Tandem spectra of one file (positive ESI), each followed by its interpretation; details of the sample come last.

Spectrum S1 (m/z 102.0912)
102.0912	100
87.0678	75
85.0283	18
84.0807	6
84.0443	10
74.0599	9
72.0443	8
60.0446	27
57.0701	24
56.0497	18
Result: The ion is C5H12NO+. Retention 0.2 min.

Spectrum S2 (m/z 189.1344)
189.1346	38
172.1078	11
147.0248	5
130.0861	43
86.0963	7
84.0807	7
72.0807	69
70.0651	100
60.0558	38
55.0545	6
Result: Peaks explained: 172.1078 C7H14N3O2+, 130.0861 C6H12NO2+, 86.0963 C5H12N+, 84.0807 C5H10N+, 72.0807 C4H10N+, 70.0651 C4H8N+. C7H17N4O2+; most likely C7H16N4O2 as [M+H]+. No structure assigned. Retention 0.3 min.

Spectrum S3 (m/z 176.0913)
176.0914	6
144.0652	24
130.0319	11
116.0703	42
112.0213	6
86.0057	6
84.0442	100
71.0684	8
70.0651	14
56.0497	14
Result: Fragments: 144.0652 C6H10NO3+, 116.0703 C5H10NO2+, 84.0442 C4H6NO+, 56.0497 C3H6N+. C7H14NO4+; most likely C7H13NO4 as [M+H]+. No structure assigned. Retention 0.4 min.
Structure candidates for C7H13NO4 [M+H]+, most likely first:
  dimethyl 2-aminopentanedioate, COC(=O)CCC(N)C(=O)OC: 0.45
  Poly(gamma-ethyl L-glutamate), CCOC(=O)CCC(N)C(=O)O: 0.05
  not listed: 0.50

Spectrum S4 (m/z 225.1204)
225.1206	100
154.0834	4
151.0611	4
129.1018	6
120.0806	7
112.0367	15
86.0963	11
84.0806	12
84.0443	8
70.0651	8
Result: Fragment formulas: 112.0367 C3H7NNaO2+, 86.0963 C5H12N+, 84.0806 C5H10N+, 84.0443 C4H6NO+. C9H18N2NaO3+; most likely C9H18N2O3 as [M+Na]+. No structure assigned. Retention 0.5 min.

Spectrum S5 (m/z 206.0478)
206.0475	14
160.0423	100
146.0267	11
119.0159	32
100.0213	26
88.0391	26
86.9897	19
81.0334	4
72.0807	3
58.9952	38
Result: Peaks explained: 160.0423 C6H10NO2S+, 119.0159 C4H7O2S+, 88.0391 C3H6NO2+, 58.9952 C2H3S+. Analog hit: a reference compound | CC(NC(CCS)C(=O)O)C(=O)O | [M+H]+ | delta -2.0157 | -H2. Ion C7H12NO4S+, neutral C7H11NO4S. The scaffold is a hypothesis. Retention 0.7 min.

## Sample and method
Species: Mus musculus
Mass spectrometer: Q Exactive
Preparation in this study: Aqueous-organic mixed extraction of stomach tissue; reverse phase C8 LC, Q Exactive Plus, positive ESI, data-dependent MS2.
Material: stomach tissue
Health: uninfected
Time: 12 days
Stomach position: middle
Method: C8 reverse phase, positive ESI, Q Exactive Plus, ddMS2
Dataset: Mice GIMap Stomach Positive
